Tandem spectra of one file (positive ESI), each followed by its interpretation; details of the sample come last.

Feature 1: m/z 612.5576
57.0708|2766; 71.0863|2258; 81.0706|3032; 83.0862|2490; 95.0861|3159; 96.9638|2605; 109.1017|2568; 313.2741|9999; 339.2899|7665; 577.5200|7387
Fragments are those of a diacylglycerol. Mass fits DG 16:0_18:1, C37H70O5, as [M+NH4]+. RT = 1344 s Collision energy 27.5.
Fragment ions: 57.0708: C4H9+; 71.0863: C5H11+; 81.0706: C6H9+; 83.0862: C6H11+; 95.0861: C7H11+; 109.1017: C8H13+; 339.2899: C21H39O3+; 577.5200: C37H69O4+

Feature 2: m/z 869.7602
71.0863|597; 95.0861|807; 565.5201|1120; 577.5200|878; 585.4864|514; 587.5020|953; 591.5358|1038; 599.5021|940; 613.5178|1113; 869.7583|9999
C54H102NaO6+; most likely C54H102O6 as [M+Na]+. No structure assigned. Likely class: Glycerolipids. Confidence 0.93. RT = 1345 s Collision energy 27.5.
Fragment ions: 71.0863: C5H11+; 95.0861: C7H11+; 585.4864: C36H66NaO4+; 587.5020: C36H68NaO4+; 599.5021: C37H68NaO4+; 613.5178: C38H70NaO4+; 869.7583: C54H102NaO6+ (precursor)

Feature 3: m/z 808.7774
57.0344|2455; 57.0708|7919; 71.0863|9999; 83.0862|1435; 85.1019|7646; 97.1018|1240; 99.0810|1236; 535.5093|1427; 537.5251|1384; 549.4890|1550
C51H102NO5+; most likely C51H98O5 as [M+NH4]+. No structure assigned. Likely class: Glycerolipids. Confidence 0.98. RT = 1345 s Collision energy 27.5.
Fragment ions: 57.0344: C3H5O+; 57.0708: C4H9+; 71.0863: C5H11+; 83.0862: C6H11+; 85.1019: C6H13+; 97.1018: C7H13+; 99.0810: C6H11O+; 535.5093: C35H67O3+; 537.5251: C35H69O3+

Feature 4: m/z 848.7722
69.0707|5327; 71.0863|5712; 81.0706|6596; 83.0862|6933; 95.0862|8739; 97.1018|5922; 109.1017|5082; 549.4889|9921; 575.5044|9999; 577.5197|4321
[M+NH4]+ of TG 50:2, C53H98O6 (rule-based lipid annotation). Sum composition; the individual chains are not resolved. RT = 1346 s Collision energy 27.5.
Fragment ions: 69.0707: C5H9+; 71.0863: C5H11+; 81.0706: C6H9+; 83.0862: C6H11+; 95.0862: C7H11+; 97.1018: C7H13+; 109.1017: C8H13+; 549.4889: C35H65O4+; 575.5044: C37H67O4+

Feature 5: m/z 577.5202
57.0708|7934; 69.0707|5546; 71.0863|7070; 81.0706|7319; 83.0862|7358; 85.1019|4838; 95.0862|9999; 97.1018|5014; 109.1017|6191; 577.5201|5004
The ion is C37H69O4+. Likely class: Glycerolipids. Confidence 1.00. RT = 1346 s Collision energy 27.5.
Fragment ions: 57.0708: C4H9+; 69.0707: C5H9+; 71.0863: C5H11+; 81.0706: C6H9+; 83.0862: C6H11+; 85.1019: C6H13+; 95.0862: C7H11+; 97.1018: C7H13+; 109.1017: C8H13+; 577.5201: C37H69O4+ (precursor)

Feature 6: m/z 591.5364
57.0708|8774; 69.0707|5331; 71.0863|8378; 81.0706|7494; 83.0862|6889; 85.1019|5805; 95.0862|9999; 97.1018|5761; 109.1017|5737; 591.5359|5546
C38H71O4+; most likely C38H72O5 as [M+H-H2O]+. No structure assigned. Likely class: Glycerolipids. Confidence 0.96. RT = 1347 s Collision energy 27.5.
Fragment ions: 57.0708: C4H9+; 69.0707: C5H9+; 71.0863: C5H11+; 81.0706: C6H9+; 83.0862: C6H11+; 85.1019: C6H13+; 95.0862: C7H11+; 97.1018: C7H13+; 109.1017: C8H13+; 591.5359: C38H71O4+ (precursor)

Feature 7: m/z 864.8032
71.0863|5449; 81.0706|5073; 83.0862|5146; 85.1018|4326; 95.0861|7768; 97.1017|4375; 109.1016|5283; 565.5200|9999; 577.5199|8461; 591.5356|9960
Level 3: TG 51:1 | C54H102O6 | [M+NH4]+. Only the total of carbons and double bonds is known. RT = 1348 s Collision energy 27.5.
Fragment ions: 71.0863: C5H11+; 81.0706: C6H9+; 83.0862: C6H11+; 85.1018: C6H13+; 95.0861: C7H11+; 97.1017: C7H13+; 109.1016: C8H13+; 565.5200: C36H69O4+; 577.5199: C37H69O4+; 591.5356: C38H71O4+

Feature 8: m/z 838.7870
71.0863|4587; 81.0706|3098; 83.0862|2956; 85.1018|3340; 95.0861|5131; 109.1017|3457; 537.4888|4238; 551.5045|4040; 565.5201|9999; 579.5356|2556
Level 3: TG 49:0 | C52H100O6 | [M+NH4]+. RT = 1348 s Collision energy 27.5.
Fragment ions: 71.0863: C5H11+; 81.0706: C6H9+; 83.0862: C6H11+; 85.1018: C6H13+; 95.0861: C7H11+; 109.1017: C8H13+; 537.4888: C34H65O4+; 551.5045: C35H67O4+; 565.5201: C36H69O4+; 579.5356: C37H71O4+

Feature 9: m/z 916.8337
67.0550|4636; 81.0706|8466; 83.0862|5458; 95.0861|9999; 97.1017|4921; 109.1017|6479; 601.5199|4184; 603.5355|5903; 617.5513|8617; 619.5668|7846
[M+NH4]+ of TG 55:3, C58H106O6 (rule-based lipid annotation). RT = 1348 s Collision energy 27.5.
Fragment ions: 67.0550: C5H7+; 81.0706: C6H9+; 83.0862: C6H11+; 95.0861: C7H11+; 97.1017: C7H13+; 109.1017: C8H13+; 601.5199: C39H69O4+; 603.5355: C39H71O4+; 617.5513: C40H73O4+; 619.5668: C40H75O4+

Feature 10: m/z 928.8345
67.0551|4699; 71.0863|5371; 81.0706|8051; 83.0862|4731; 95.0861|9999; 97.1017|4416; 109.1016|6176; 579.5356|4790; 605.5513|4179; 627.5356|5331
Level 3: TG 56:4 | C59H106O6 | [M+NH4]+. RT = 1348 s Collision energy 27.5.
Fragment ions: 67.0551: C5H7+; 71.0863: C5H11+; 81.0706: C6H9+; 83.0862: C6H11+; 95.0861: C7H11+; 97.1017: C7H13+; 109.1016: C8H13+; 579.5356: C37H71O4+; 605.5513: C39H73O4+; 627.5356: C41H71O4+

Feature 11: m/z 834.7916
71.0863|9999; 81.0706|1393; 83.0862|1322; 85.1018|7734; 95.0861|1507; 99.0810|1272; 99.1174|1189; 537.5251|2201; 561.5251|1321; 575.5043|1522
C53H104NO5+; most likely C53H100O5 as [M+NH4]+. No structure assigned. Likely class: Glycerolipids. Confidence 0.98. RT = 1349 s Collision energy 27.5.
Fragment ions: 71.0863: C5H11+; 81.0706: C6H9+; 83.0862: C6H11+; 85.1018: C6H13+; 95.0861: C7H11+; 99.0810: C6H11O+; 99.1174: C7H15+; 537.5251: C35H69O3+; 561.5251: C37H69O3+

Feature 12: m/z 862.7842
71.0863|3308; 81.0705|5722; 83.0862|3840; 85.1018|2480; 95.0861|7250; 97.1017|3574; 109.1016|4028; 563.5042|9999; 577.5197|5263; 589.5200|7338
Lipid: TG 51:2 (C54H100O6, [M+NH4]+). RT = 1349 s Collision energy 27.5.
Fragment ions: 71.0863: C5H11+; 81.0705: C6H9+; 83.0862: C6H11+; 85.1018: C6H13+; 95.0861: C7H11+; 97.1017: C7H13+; 109.1016: C8H13+; 563.5042: C36H67O4+; 589.5200: C38H69O4+

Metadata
Organism or sample type: Homo sapiens
Mass spectrometer: Thermo Q Exactive Orbitrap
Material: adipose tissue
Clinical group: healthy
Extract: hexane phase (neutral lipids)
Sample metadata: extraction phase: HEX; sample source: Abdominal WAT; chromatography: Reversed phase; Thermo Accucore C18 (150 x 2.1mm,2.6um)
Data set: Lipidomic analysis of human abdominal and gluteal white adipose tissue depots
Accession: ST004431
